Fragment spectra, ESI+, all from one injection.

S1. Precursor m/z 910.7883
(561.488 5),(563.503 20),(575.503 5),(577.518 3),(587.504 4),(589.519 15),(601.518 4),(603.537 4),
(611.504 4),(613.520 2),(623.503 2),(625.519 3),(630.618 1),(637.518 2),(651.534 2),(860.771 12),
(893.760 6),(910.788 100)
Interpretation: Composition C58H104NO6+; not identified further. Likely class: Glycerolipids. Confidence 0.97. RT = 10.4 min.
Peak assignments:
- m/z 910.788 C58H104NO6+ precursor
- m/z 893.760 C58H101O6+ (NH3 lost)
- m/z 860.771 C54H102NO6+ (C4H2 lost)
- m/z 651.534 C43H71O4+
- m/z 637.518 C42H69O4+
- m/z 630.618 C42H80NO2+
- m/z 625.519 C41H69O4+
- m/z 623.503 C41H67O4+
- m/z 613.520 C40H69O4+
- m/z 611.504 C40H67O4+
- m/z 603.537 C39H71O4+
- m/z 601.518 C39H69O4+
- m/z 589.519 C38H69O4+
- m/z 587.504 C38H67O4+
- m/z 577.518 C37H69O4+
- m/z 575.503 C37H67O4+
- m/z 563.503 C36H67O4+
- m/z 561.488 C36H65O4+

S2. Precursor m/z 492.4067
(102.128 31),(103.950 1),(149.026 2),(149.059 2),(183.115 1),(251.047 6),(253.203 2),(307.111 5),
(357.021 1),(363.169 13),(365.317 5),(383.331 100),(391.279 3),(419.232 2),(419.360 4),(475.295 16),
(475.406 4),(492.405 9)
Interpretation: Composition C30H54NO4+; not identified further. Confidence 0.96. RT = 8.2 min.
Peak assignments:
- m/z 492.405 C30H54NO4+ precursor
- m/z 383.331 C27H43O+
- m/z 365.317 C27H41+

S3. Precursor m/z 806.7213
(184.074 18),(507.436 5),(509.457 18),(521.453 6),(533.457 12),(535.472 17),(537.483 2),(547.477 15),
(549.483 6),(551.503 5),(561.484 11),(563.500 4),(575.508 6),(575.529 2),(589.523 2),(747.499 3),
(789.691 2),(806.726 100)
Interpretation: Precursor ion composition C50H96NO6+; no structure assigned. RT = 10.0 min.
Peak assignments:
- m/z 806.726 C50H96NO6+ precursor
- m/z 789.691 C50H93O6+ (NH3 lost)
- m/z 589.523 C38H69O4+
- m/z 575.508 C37H67O4+
- m/z 563.500 C36H67O4+
- m/z 561.484 C36H65O4+
- m/z 551.503 C35H67O4+
- m/z 549.483 C35H65O4+
- m/z 535.472 C34H63O4+
- m/z 533.457 C34H61O4+
- m/z 521.453 C33H61O4+
- m/z 509.457 C32H61O4+

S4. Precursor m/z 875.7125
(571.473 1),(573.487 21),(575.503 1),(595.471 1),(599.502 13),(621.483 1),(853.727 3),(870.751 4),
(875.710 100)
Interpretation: C55H96NaO6+; most likely C55H96O6 as [M+Na]+. No structure assigned. Likely class: Glycerolipids. Confidence 0.92. RT = 10.0 min

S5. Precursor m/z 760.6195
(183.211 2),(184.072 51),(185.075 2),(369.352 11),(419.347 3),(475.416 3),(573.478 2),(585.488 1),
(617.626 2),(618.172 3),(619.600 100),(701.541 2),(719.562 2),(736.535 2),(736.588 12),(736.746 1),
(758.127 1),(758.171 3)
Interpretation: Composition C43H87NO7P+; not identified further. Confidence 0.96. RT = 8.4 min.
Peak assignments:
- m/z 619.600 C41H79O3+
- m/z 369.352 C27H45+
- m/z 184.072 C5H15NO4P+

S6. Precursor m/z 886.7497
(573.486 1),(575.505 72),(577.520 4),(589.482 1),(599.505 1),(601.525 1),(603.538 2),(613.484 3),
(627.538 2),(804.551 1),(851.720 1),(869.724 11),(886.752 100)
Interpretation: Ion formula probably C55H100NO7+. RT = 9.8 min.
Peak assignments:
- m/z 886.752 C55H100NO7+ precursor
- m/z 869.724 C55H97O7+ (NH3 lost)
- m/z 613.484 C39H65O5+
- m/z 577.520 C37H69O4+
- m/z 575.505 C37H67O4+

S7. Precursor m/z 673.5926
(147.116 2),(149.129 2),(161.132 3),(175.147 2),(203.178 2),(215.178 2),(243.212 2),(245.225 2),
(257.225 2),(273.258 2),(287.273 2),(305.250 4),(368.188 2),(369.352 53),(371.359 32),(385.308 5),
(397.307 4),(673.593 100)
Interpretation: [M+H]+ of CE 20:4, C47H76O2. Confidence 0.90. RT = 10.6 min.
Peak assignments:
- m/z 673.593 C47H77O2+ precursor
- m/z 397.307 C27H41O2+
- m/z 385.308 C26H41O2+
- m/z 369.352 C27H45+
- m/z 305.250 C20H33O2+
- m/z 243.212 C18H27+
- m/z 215.178 C16H23+
- m/z 175.147 C13H19+
- m/z 161.132 C12H17+

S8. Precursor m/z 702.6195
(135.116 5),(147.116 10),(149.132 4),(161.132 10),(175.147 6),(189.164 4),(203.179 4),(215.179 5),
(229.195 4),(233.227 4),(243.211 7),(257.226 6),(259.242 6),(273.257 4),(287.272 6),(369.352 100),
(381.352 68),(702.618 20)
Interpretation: Level 3: CE 21:5 | C48H76O2 | [M+NH4]+. Double-bond position and branching are not determined. RT = 10.6 min.
Peak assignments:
- m/z 702.618 C48H80NO2+ precursor
- m/z 381.352 C28H45+
- m/z 369.352 C27H45+
- m/z 287.272 C21H35+
- m/z 259.242 C19H31+
- m/z 257.226 C19H29+
- m/z 243.211 C18H27+
- m/z 215.179 C16H23+
- m/z 175.147 C13H19+
- m/z 161.132 C12H17+
- m/z 147.116 C11H15+
- m/z 135.116 C10H15+

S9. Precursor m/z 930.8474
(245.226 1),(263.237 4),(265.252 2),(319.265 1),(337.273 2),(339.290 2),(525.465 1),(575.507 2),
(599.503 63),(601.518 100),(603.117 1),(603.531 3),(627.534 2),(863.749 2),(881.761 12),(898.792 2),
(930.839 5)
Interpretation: C59H112NO6+; most likely C59H108O6 as [M+NH4]+. No structure assigned. Likely class: Glycerolipids. Confidence 1.00. RT = 10.3 min.
Peak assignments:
- m/z 930.839 C59H112NO6+ precursor
- m/z 601.518 C39H69O4+

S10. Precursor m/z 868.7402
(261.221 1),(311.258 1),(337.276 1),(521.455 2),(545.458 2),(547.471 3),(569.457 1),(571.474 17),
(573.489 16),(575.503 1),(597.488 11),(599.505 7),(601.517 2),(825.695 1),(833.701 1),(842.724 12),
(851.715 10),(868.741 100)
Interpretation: Composition C55H98NO6+; not identified further. Confidence 1.00. RT = 9.9 min.
Peak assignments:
- m/z 868.741 C55H98NO6+ precursor
- m/z 851.715 C55H95O6+ (NH3 lost)
- m/z 842.724 C53H96NO6+ (C2H2 lost)
- m/z 833.701 C55H93O5+ (H2O + NH3 lost)
- m/z 825.695 C53H93O6+ (C2H5N lost)
- m/z 601.517 C39H69O4+
- m/z 599.505 C39H67O4+
- m/z 597.488 C39H65O4+
- m/z 575.503 C37H67O4+
- m/z 573.489 C37H65O4+
- m/z 571.474 C37H63O4+
- m/z 569.457 C37H61O4+
- m/z 547.471 C35H63O4+
- m/z 545.458 C35H61O4+
- m/z 521.455 C33H61O4+
- m/z 337.276 C21H37O3+
- m/z 311.258 C19H35O3+
- m/z 261.221 C18H29O+

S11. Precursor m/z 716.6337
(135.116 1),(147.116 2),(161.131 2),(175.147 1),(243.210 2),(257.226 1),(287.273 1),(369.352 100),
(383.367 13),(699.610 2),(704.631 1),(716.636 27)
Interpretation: Level 3: CE 22:5 | C49H78O2 | [M+NH4]+. Double-bond position and branching are not determined. RT = 10.7 min.
Peak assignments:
- m/z 716.636 C49H82NO2+ precursor
- m/z 383.367 C28H47+
- m/z 369.352 C27H45+

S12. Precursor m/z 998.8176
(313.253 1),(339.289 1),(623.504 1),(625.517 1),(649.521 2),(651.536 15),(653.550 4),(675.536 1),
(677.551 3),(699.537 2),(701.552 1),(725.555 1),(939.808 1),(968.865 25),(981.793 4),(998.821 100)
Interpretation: Level 3: TG 62:11 | C65H104O6 | [M+NH4]+. RT = 10.3 min.
Peak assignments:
- m/z 998.821 C65H108NO6+ precursor
- m/z 981.793 C65H105O6+ (NH3 lost)
- m/z 699.537 C47H71O4+
- m/z 677.551 C45H73O4+
- m/z 653.550 C43H73O4+
- m/z 651.536 C43H71O4+
- m/z 649.521 C43H69O4+
- m/z 623.504 C41H67O4+

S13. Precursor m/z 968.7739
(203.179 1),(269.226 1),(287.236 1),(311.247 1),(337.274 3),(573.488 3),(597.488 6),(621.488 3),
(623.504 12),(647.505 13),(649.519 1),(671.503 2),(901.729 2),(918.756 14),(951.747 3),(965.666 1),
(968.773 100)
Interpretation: Composition C63H102NO6+; not identified further. Likely class: Glycerolipids. Confidence 1.00. RT = 9.9 min.
Peak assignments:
- m/z 968.773 C63H102NO6+ precursor
- m/z 951.747 C63H99O6+ (NH3 lost)
- m/z 918.756 C59H100NO6+ (C4H2 lost)
- m/z 901.729 C59H97O6+ (C4H5N lost)
- m/z 671.503 C45H67O4+
- m/z 649.519 C43H69O4+
- m/z 647.505 C43H67O4+
- m/z 623.504 C41H67O4+
- m/z 621.488 C41H65O4+
- m/z 597.488 C39H65O4+
- m/z 573.488 C37H65O4+
- m/z 337.274 C21H37O3+
- m/z 287.236 C20H31O+
- m/z 269.226 C20H29+
- m/z 203.179 C15H23+

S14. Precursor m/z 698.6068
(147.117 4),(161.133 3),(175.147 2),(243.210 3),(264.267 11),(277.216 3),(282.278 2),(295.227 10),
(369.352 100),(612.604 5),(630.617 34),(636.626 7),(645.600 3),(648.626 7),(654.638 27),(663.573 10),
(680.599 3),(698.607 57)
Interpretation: Composition C45H80NO4+; not identified further. Likely class: Steroids and steroid derivatives. Confidence 0.95. RT = 8.5 min.
Peak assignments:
- m/z 698.607 C45H80NO4+ precursor
- m/z 663.573 C45H75O3+ (H2O + NH3 lost)
- m/z 369.352 C27H45+
- m/z 295.227 C18H31O3+
- m/z 264.267 C18H34N+
- m/z 147.117 C11H15+

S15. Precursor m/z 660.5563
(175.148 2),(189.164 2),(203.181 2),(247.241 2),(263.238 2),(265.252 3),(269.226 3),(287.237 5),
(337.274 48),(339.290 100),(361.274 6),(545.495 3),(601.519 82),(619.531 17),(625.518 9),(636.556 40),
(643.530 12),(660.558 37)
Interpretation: Composition C41H74NO5+; not identified further. Likely class: Glycerolipids. Confidence 1.00. RT = 7.7 min.
Peak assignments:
- m/z 660.558 C41H74NO5+ precursor
- m/z 643.530 C41H71O5+ (NH3 lost)
- m/z 625.518 C41H69O4+ (H2O + NH3 lost)
- m/z 619.531 C39H71O5+ (C2H3N lost)
- m/z 601.519 C39H69O4+ (C2H5NO lost)
- m/z 361.274 C23H37O3+
- m/z 339.290 C21H39O3+
- m/z 337.274 C21H37O3+
- m/z 287.237 C20H31O+

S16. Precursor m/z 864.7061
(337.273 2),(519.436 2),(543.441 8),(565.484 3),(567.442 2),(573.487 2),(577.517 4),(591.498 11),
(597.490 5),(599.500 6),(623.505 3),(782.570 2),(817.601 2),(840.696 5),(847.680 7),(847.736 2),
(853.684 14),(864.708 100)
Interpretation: triacylglycerol; TG 52:8; C55H90O6; [M+NH4]+. Sum composition; the individual chains are not resolved. RT = 9.6 min.
Peak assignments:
- m/z 864.708 C55H94NO6+ precursor
- m/z 847.680 C55H91O6+ (NH3 lost)
- m/z 623.505 C41H67O4+
- m/z 599.500 C39H67O4+
- m/z 597.490 C39H65O4+
- m/z 591.498 C37H67O5+
- m/z 577.517 C37H69O4+
- m/z 573.487 C37H65O4+
- m/z 567.442 C37H59O4+
- m/z 565.484 C35H65O5+
- m/z 543.441 C35H59O4+
- m/z 337.273 C21H37O3+

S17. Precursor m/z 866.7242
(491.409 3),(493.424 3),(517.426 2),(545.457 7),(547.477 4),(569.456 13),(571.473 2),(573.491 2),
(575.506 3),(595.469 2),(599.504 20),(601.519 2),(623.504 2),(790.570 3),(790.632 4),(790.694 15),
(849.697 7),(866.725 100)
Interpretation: Composition C55H96NO6+; not identified further. Likely class: Glycerolipids. Confidence 0.98. RT = 9.7 min.
Peak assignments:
- m/z 866.725 C55H96NO6+ precursor
- m/z 849.697 C55H93O6+ (NH3 lost)
- m/z 790.694 C49H92NO6+ (C6H4 lost)
- m/z 623.504 C41H67O4+
- m/z 601.519 C39H69O4+
- m/z 599.504 C39H67O4+
- m/z 595.469 C39H63O4+
- m/z 575.506 C37H67O4+
- m/z 571.473 C37H63O4+
- m/z 569.456 C37H61O4+
- m/z 545.457 C35H61O4+
- m/z 517.426 C33H57O4+
- m/z 493.424 C31H57O4+
- m/z 491.409 C31H55O4+

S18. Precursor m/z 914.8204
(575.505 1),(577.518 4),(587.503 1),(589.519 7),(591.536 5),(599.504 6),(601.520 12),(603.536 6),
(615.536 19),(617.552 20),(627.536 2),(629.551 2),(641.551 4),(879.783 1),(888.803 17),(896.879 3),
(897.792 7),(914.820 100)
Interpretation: Composition C58H108NO6+; not identified further. Likely class: Glycerolipids. Confidence 1.00. RT = 10.6 min.
Peak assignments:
- m/z 914.820 C58H108NO6+ precursor
- m/z 897.792 C58H105O6+ (NH3 lost)
- m/z 888.803 C56H106NO6+ (C2H2 lost)
- m/z 879.783 C58H103O5+ (H2O + NH3 lost)
- m/z 641.551 C42H73O4+
- m/z 629.551 C41H73O4+
- m/z 627.536 C41H71O4+
- m/z 617.552 C40H73O4+
- m/z 615.536 C40H71O4+
- m/z 603.536 C39H71O4+
- m/z 601.520 C39H69O4+
- m/z 599.504 C39H67O4+
- m/z 591.536 C38H71O4+
- m/z 589.519 C38H69O4+
- m/z 587.503 C38H67O4+
- m/z 577.518 C37H69O4+
- m/z 575.505 C37H67O4+

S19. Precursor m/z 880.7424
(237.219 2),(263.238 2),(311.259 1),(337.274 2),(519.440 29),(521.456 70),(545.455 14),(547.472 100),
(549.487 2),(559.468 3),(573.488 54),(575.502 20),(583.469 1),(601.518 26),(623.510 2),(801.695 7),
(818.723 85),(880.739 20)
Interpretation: C56H98NO6+; most likely C56H94O6 as [M+NH4]+. No structure assigned. Likely class: Glycerolipids. Confidence 0.94. RT = 9.9 min.
Peak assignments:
- m/z 880.739 C56H98NO6+ precursor
- m/z 801.695 C51H93O6+ (C5H5N lost)
- m/z 601.518 C39H69O4+
- m/z 575.502 C37H67O4+
- m/z 573.488 C37H65O4+
- m/z 547.472 C35H63O4+
- m/z 545.455 C35H61O4+
- m/z 521.456 C33H61O4+
- m/z 519.440 C33H59O4+

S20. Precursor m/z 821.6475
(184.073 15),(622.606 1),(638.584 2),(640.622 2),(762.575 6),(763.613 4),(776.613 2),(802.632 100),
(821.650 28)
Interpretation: [M+Na]+ of SM 41:2;O2, C46H91N2O6P. Confidence 0.92. RT = 7.8 min.
Peak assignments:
- m/z 821.650 C46H91N2NaO6P+ precursor
- m/z 762.575 C43H82NNaO6P+ (C3H9N lost)

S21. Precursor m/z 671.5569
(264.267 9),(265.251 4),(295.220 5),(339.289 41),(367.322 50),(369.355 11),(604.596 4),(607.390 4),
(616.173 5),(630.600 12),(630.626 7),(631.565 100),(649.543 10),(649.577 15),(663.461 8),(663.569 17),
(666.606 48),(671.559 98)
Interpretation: Ion formula probably C41H76NaO5+. RT = 8.6 min.
Peak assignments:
- m/z 671.559 C41H76NaO5+ precursor
- m/z 369.355 C27H45+
- m/z 367.322 C23H43O3+

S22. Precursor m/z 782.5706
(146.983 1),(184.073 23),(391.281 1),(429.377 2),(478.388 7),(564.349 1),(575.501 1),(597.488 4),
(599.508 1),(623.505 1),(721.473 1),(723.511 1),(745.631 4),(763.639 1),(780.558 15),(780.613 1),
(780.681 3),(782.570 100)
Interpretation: Composition C42H82NNaO8P+; not identified further. Likely class: Glycerophospholipids. Another ion of the same compound would help confirm this. Confidence 0.90. RT = 9.6 min.
Peak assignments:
- m/z 782.570 C42H82NNaO8P+ precursor
- m/z 391.281 C22H40NaO4+

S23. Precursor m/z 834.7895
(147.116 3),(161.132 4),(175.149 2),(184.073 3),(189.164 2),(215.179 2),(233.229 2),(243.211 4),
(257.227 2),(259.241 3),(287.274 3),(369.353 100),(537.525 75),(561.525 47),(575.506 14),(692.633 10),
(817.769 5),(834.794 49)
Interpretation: C53H104NO5+; most likely C53H100O5 as [M+NH4]+. No structure assigned. Likely class: Glycerolipids. Confidence 0.92. RT = 10.8 min.
Peak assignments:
- m/z 834.794 C53H104NO5+ precursor
- m/z 817.769 C53H101O5+ (NH3 lost)
- m/z 561.525 C37H69O3+
- m/z 537.525 C35H69O3+
- m/z 369.353 C27H45+

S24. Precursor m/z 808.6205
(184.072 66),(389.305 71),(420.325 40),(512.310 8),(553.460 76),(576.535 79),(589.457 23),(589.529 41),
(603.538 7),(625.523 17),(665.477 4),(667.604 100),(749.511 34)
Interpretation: Composition C47H87NO7P+; not identified further. Likely class: Glycerophospholipids. Confidence 0.99. RT = 8.2 min.
Peak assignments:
- m/z 667.604 C45H79O3+
- m/z 625.523 C41H69O4+
- m/z 603.538 C39H71O4+
- m/z 589.529 C35H74O4P+
- m/z 589.457 C33H66O6P+
- m/z 576.535 C37H70NO3+
- m/z 512.310 C27H47NO6P+
- m/z 389.305 C25H41O3+
- m/z 184.072 C5H15NO4P+

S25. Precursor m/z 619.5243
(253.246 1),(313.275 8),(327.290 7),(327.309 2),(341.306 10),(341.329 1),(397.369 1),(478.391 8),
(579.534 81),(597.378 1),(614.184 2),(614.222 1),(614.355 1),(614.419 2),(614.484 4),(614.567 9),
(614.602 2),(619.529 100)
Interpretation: Ion formula probably C37H72NaO5+. RT = 8.5 min.
Peak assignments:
- m/z 619.529 C37H72NaO5+ precursor
- m/z 341.306 C21H41O3+
- m/z 327.290 C20H39O3+
- m/z 313.275 C19H37O3+

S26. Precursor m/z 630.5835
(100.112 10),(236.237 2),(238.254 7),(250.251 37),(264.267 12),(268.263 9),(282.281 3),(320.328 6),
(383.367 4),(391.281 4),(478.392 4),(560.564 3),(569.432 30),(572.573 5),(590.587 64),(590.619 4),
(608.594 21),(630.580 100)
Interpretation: C39H77NNaO3+; most likely C39H77NO3 as [M+Na]+. No structure assigned. Likely class: Sphingolipids. Confidence 0.95. RT = 8.3 min.
Peak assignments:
- m/z 630.580 C39H77NNaO3+ precursor
- m/z 320.328 C20H43NNa+
- m/z 282.281 C18H36NO+
- m/z 268.263 C17H34NO+
- m/z 238.254 C16H32N+
- m/z 100.112 C6H14N+

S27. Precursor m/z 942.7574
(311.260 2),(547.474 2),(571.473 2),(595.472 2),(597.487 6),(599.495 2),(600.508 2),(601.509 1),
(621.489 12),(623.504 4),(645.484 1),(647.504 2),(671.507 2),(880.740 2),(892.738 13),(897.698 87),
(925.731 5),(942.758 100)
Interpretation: Ion formula probably C61H100NO6+. RT = 9.9 min.
Peak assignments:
- m/z 942.758 C61H100NO6+ precursor
- m/z 925.731 C61H97O6+ (NH3 lost)
- m/z 897.698 C59H93O6+ (C2H7N lost)
- m/z 892.738 C57H98NO6+ (C4H2 lost)
- m/z 623.504 C41H67O4+
- m/z 621.489 C41H65O4+
- m/z 597.487 C39H65O4+

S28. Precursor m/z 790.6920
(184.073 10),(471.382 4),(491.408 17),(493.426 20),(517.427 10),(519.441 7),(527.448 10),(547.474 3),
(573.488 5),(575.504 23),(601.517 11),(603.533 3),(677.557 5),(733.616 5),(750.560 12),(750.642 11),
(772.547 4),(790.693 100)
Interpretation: Formula only (level 4): ion C49H92NO6+; adduct uncertain. RT = 9.7 min.
Peak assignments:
- m/z 790.693 C49H92NO6+ precursor
- m/z 603.533 C39H71O4+
- m/z 601.517 C39H69O4+
- m/z 575.504 C37H67O4+
- m/z 573.488 C37H65O4+
- m/z 547.474 C35H63O4+
- m/z 519.441 C33H59O4+
- m/z 517.427 C33H57O4+
- m/z 493.426 C31H57O4+
- m/z 491.408 C31H55O4+

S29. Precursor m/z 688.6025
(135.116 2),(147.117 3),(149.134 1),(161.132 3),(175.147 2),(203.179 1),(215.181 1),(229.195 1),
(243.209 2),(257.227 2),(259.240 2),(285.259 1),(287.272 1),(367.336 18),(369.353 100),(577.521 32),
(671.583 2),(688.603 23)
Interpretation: Composition C47H78NO2+; not identified further. Confidence 1.00. RT = 10.4 min.
Peak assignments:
- m/z 688.603 C47H78NO2+ precursor
- m/z 369.353 C27H45+
- m/z 367.336 C27H43+

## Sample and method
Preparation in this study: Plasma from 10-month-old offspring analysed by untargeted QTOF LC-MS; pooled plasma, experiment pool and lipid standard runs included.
This injection: run type: pooled QC
Study: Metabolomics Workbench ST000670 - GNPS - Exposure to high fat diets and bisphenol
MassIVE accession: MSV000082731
